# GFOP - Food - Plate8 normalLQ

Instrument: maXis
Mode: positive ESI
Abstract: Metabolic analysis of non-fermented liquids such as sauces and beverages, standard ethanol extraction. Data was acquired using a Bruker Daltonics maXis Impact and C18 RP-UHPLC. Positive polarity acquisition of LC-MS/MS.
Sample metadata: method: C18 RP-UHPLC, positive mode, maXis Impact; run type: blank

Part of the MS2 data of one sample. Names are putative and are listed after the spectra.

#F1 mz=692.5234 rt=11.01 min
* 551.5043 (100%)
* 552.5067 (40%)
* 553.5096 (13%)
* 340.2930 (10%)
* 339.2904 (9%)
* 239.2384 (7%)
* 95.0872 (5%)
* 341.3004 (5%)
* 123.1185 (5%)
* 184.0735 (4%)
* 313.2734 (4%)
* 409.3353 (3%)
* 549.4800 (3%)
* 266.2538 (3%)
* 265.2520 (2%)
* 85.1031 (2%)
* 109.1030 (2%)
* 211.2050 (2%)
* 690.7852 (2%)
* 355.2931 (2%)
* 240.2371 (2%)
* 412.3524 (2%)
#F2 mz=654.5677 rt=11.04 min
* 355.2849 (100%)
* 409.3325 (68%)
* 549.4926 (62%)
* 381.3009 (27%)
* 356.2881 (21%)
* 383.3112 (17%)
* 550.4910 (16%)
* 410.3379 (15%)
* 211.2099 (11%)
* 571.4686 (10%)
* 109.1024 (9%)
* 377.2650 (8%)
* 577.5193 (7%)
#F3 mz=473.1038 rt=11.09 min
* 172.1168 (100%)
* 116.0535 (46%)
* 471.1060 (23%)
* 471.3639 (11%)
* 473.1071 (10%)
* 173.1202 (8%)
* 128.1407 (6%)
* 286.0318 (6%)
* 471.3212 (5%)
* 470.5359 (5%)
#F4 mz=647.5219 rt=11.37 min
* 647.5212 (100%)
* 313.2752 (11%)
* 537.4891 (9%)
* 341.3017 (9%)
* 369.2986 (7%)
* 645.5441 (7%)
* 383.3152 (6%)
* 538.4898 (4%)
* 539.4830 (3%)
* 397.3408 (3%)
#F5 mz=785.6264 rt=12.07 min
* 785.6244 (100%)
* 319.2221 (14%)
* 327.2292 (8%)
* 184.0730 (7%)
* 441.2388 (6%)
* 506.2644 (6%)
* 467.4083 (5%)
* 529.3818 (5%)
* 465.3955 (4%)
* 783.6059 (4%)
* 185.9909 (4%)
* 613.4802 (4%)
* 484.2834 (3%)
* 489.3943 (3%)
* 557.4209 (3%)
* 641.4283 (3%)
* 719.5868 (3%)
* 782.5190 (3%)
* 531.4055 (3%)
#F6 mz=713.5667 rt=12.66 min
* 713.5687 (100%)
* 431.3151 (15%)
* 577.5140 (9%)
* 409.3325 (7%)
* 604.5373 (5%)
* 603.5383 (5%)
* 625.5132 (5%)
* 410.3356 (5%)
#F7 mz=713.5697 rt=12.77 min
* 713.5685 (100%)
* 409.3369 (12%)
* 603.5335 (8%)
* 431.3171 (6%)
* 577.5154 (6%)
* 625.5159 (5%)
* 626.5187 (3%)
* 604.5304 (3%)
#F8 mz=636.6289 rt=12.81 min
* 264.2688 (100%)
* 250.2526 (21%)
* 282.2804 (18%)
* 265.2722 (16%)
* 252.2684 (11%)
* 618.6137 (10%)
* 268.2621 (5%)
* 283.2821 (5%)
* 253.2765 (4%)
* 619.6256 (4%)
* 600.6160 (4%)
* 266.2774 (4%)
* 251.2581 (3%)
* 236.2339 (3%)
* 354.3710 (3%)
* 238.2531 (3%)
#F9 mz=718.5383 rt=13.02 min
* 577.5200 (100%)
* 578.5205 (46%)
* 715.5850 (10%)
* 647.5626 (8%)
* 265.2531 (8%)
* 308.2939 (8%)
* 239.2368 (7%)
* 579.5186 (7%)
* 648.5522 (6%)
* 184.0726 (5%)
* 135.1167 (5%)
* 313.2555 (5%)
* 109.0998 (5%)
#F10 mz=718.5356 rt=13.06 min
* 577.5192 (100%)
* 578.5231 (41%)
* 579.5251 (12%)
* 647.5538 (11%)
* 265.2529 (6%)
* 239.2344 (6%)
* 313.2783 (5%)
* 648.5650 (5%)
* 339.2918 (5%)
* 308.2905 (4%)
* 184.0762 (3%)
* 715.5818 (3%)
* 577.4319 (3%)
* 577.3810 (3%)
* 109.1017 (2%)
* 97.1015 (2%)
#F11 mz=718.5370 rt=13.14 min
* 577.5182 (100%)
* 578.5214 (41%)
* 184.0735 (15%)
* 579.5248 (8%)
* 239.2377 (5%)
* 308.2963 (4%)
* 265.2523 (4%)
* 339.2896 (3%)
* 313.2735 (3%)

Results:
F1 (692.5234): Ion formula C39H75KNO6+; adduct and structure open. Another ion of the same compound would help confirm this.
Peak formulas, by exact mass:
184.0735 C7H15KNO2+
313.2734 C19H37O3+
339.2904 C21H39O3+
551.5043 C35H67O4+
F2 (654.5677): Ion formula C39H76NO6+; adduct and structure open. Class: Glycerolipids.
Peak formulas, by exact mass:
355.2849 C21H39O4+
381.3009 C23H41O4+
409.3325 C25H45O4+
549.4926 C38H63NO+•
577.5193 C37H69O4+
F3 (473.1038): Not annotated.
F4 (647.5219): Ion formula C38H72NaO6+; adduct and structure open. Class: Glycerolipids.
Peak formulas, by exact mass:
313.2752 C19H37O3+
383.3152 C23H43O4+
537.4891 C34H65O4+
539.4830 C37H63O2+
647.5212 precursor
F5 (785.6264): No confident match or formula.
F6 (713.5667): Unassigned.
F7 (713.5697): Unknown.
F8 (636.6289): Level 3: Cer 18:1;O2/23:0 | C41H81NO3 | [M+H]+.
Peak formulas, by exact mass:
250.2526 C17H32N+
252.2684 C17H34N+
264.2688 C18H34N+
282.2804 C18H36NO+
F9 (718.5383): Ion formula C39H77NO8P+; adduct and structure open. Class: Glycerophospholipids.
Peak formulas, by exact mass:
135.1167 C10H15+
184.0726 C5H15NO4P+
239.2368 C16H31O+
265.2531 C18H33O+
308.2939 C20H38NO+
577.5200 C37H69O4+
F10 (718.5356): Level 3: PE 34:1 | C39H76NO8P | [M+H]+. Sum composition; the individual chains are not resolved.
Peak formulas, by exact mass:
265.2529 C18H33O+
577.5192 C37H69O4+
F11 (718.5370): Ion formula C39H77NO8P+; adduct and structure open. Class: Glycerophospholipids.
Peak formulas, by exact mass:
184.0735 C5H15NO4P+
239.2377 C16H31O+
577.5182 C37H69O4+
